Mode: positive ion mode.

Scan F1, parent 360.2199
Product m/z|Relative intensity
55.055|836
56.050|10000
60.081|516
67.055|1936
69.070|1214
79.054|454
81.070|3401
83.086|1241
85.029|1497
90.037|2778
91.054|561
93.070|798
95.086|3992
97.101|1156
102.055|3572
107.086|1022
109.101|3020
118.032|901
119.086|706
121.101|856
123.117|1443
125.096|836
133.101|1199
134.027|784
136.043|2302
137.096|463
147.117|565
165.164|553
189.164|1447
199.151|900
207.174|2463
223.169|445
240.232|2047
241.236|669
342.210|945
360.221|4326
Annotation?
Peaks explained: 109.101 C8H13+, 102.055 C4H8NO2+, 95.086 C7H11+, 90.037 C3H8NS+, 81.070 C6H9+, 56.050 C3H6N+. Ion formula C18H34NO4S+; adduct and structure open. tR 5.2 min.

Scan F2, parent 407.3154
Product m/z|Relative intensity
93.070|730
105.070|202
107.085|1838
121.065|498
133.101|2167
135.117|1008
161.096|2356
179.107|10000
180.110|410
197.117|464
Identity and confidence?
Fragment formulas: 179.107 C11H15O2+, 161.096 C11H13O+, 135.117 C10H15+, 121.065 C8H9O+, 107.085 C8H11+, 93.070 C7H9+. Ion formula C25H43O4+; adduct and structure open. tR 8.7 min.

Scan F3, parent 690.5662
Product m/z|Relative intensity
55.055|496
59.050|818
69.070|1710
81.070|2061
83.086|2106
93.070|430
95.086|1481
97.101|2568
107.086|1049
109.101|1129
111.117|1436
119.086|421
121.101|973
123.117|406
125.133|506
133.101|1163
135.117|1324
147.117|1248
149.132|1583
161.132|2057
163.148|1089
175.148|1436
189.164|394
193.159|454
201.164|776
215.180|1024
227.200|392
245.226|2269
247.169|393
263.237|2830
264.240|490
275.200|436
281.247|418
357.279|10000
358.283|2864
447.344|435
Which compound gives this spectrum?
Main product ions: 357.279 C24H37O2+, 263.237 C18H31O+, 97.101 C7H13+. Best ion formula, uncertain: C42H76NO6+. tR 9.1 min.

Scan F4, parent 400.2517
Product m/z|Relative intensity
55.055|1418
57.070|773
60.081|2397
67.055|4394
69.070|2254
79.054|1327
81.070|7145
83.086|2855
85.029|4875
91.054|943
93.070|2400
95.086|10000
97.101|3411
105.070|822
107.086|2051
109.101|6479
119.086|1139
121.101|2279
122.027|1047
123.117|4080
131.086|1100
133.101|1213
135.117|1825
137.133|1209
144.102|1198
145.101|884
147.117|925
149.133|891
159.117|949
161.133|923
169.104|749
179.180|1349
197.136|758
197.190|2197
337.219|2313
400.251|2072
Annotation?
Ion C21H38NO4S+, likely [M+H]+ of C21H37NO4S; structure open. tR 5.8 min.

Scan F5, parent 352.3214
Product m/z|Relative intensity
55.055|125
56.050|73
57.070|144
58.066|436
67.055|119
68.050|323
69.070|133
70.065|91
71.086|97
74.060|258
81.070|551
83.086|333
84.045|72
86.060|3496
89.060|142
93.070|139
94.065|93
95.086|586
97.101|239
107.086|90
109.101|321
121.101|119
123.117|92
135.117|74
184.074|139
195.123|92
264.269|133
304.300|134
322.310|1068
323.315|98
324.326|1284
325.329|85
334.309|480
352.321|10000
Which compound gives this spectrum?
Assigned ions: 324.326 C21H42NO+, 322.310 C21H40NO+, 95.086 C7H11+, 86.060 C4H8NO+. Ion C22H42NO2+, likely [M+H]+ of C22H41NO2; structure open. tR 8.1 min.

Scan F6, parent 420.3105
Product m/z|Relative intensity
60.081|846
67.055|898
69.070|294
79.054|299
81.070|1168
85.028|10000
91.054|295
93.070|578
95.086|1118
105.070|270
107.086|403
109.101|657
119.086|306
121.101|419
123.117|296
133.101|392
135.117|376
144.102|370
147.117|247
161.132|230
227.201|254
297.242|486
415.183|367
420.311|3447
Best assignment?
acylcarnitine; CAR 18:4; C25H41NO4; [M+H]+. tR 6.3 min.

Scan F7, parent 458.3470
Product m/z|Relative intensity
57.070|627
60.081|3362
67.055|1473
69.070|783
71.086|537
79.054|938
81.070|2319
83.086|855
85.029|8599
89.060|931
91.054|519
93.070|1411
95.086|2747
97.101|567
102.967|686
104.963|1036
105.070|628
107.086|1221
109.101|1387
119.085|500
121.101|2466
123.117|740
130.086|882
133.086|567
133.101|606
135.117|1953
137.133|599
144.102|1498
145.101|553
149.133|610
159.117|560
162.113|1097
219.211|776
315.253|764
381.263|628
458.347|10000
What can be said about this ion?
Peaks explained: 85.029 C4H5O2+, 60.081 C3H10N+. Lipid: CAR 18:1;O2 (C25H47NO6, [M+H]+). tR 5.8 min.

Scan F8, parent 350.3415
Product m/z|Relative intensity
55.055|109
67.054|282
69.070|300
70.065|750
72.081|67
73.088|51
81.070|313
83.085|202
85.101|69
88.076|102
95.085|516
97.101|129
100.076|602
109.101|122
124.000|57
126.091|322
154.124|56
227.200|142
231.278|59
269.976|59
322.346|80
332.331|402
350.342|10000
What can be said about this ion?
Main product ions: 100.076 C5H10NO+, 95.085 C7H11+, 70.065 C4H8N+. Ion C23H44NO+, likely [M+H]+ of C23H43NO; structure open. tR 9.4 min.

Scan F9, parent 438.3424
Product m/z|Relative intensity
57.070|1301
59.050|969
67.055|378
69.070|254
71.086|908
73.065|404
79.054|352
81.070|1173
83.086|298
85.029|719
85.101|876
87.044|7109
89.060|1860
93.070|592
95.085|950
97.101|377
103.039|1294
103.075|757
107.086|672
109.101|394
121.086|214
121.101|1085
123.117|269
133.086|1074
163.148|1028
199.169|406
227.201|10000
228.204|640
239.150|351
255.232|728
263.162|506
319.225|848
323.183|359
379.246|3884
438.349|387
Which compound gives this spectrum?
Fragments: 227.201 C14H27O2+, 89.060 C4H9O2+, 87.044 C4H7O2+. Ion C22H48NO7+, likely [M+NH4]+ of C22H44O7; structure open. tR 6.9 min.

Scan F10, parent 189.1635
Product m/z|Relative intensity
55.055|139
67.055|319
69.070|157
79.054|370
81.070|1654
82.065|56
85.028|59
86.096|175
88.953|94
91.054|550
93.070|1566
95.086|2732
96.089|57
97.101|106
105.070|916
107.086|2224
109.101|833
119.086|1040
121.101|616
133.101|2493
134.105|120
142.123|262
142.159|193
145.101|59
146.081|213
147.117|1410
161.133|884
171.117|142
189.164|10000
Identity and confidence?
Fragment formulas: 107.086 C8H11+, 95.086 C7H11+. Ion formula C14H21+; adduct and structure open. tR 5.6 min.

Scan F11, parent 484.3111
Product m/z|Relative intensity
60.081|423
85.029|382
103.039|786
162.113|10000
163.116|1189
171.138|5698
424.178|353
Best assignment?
Ion formula C22H46NO10+; adduct and structure open. Another ion of the same compound would help confirm this. tR 5.3 min.

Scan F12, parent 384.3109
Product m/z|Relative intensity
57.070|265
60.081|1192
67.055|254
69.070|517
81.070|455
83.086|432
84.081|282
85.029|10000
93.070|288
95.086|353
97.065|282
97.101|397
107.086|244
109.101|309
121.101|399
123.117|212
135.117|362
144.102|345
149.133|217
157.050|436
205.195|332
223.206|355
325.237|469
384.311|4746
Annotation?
acylcarnitine; CAR 15:1; C22H41NO4; [M+H]+. tR 6.3 min.

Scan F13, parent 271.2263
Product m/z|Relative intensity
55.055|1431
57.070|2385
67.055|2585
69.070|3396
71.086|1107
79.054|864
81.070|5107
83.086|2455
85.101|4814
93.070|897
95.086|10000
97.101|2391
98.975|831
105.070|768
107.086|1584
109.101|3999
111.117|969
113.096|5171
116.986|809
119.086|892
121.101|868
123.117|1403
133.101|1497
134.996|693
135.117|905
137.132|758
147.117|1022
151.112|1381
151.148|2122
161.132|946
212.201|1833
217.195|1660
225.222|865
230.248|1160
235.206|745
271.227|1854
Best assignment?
Peaks explained: 113.096 C7H13O+, 95.086 C7H11+, 85.101 C6H13+, 81.070 C6H9+. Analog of FA 18:2;O; mass difference -26.0157, -C2H2. Ion C16H31O3+, neutral C16H30O3. Likely change: C2H2 fewer. The formula is firmer than the structure. tR 6.3 min.

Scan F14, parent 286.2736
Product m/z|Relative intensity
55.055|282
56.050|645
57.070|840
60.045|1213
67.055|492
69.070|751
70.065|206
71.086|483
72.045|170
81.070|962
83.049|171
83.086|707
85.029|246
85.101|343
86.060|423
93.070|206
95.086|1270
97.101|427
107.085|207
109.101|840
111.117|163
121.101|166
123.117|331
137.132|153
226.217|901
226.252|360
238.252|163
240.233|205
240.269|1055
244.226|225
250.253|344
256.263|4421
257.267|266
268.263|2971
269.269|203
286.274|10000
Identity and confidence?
Main product ions: 268.263 C17H34NO+, 256.263 C16H34NO+, 240.269 C16H34N+, 95.086 C7H11+, 81.070 C6H9+, 60.045 C2H6NO+. Ion formula C17H36NO2+; adduct and structure open. Likely class: Organooxygen compounds. tR 6.3 min.

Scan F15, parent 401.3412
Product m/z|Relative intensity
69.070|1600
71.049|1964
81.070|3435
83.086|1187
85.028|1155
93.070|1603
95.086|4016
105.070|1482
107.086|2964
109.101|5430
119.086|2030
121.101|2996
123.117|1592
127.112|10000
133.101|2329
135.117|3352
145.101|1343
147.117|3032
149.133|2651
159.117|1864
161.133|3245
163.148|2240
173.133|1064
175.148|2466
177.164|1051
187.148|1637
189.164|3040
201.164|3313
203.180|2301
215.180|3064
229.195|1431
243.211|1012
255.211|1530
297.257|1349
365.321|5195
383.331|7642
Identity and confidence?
Peaks explained: 383.331 C27H43O+, 127.112 C8H15O+. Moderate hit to 24-oxocholesterol (LMST01010133), CC(C)C(=O)CCC(C)C1CCC2C3CC=C4CC(O)CCC4(C)C3CCC12C; C27H44O2 as [M+H]+. The formula is firmer than the structure. Class: Lipids and lipid-like molecules / Steroids and steroid derivatives. tR 5.7 min.

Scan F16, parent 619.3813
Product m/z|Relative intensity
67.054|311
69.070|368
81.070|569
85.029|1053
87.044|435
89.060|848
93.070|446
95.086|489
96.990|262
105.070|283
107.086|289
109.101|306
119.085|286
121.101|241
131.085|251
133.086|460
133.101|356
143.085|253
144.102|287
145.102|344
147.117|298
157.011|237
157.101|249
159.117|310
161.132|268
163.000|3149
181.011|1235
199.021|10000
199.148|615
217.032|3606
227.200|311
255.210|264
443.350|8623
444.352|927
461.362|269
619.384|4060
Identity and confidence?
Fragments: 443.350 C27H48NaO3+, 217.032 C6H10NaO7+, 199.021 C6H8NaO6+, 181.011 C6H6NaO5+, 163.000 C6H4NaO4+, 85.029 C4H5O2+. Ion C33H56NaO9+, likely [M+Na]+ of C33H56O9; structure open. tR 5.7 min.

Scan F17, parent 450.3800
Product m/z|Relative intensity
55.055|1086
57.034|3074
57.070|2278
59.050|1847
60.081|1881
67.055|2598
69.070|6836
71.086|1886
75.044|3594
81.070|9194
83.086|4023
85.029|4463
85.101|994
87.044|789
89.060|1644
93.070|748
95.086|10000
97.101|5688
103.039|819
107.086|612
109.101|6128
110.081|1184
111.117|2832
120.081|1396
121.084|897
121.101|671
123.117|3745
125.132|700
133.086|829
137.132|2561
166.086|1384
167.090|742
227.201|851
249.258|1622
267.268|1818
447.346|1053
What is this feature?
Peaks explained: 95.086 C7H11+, 81.070 C6H9+. Ion C24H52NO6+, likely [M+NH4]+ of C24H48O6; structure open. tR 6.9 min.

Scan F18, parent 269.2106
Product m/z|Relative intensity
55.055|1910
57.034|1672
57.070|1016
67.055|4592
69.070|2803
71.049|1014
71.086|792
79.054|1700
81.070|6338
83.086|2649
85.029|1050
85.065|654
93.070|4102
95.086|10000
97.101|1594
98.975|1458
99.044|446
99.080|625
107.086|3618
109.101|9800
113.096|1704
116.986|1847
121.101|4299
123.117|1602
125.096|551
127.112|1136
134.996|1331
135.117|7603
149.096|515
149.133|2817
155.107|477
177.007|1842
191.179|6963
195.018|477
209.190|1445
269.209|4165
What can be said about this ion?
Peaks explained: 109.101 C8H13+, 95.086 C7H11+. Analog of FA 14:1; mass difference +42.0106, +C2H2O. Formula C16H28O3, [M+H]+. Reads as an acetyl group added. The link is tentative. tR 6.1 min.

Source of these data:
Sample origin: Homo sapiens
MS platform: Q Exactive
Study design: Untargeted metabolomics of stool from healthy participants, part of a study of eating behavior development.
Method: C18 RP-UHPLC, Q Exactive, positive mode
Material: stool
Extract: ethanol-water (9:1)
Clinical group: healthy
Study: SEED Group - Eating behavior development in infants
Tags: Metabolomics
Accession: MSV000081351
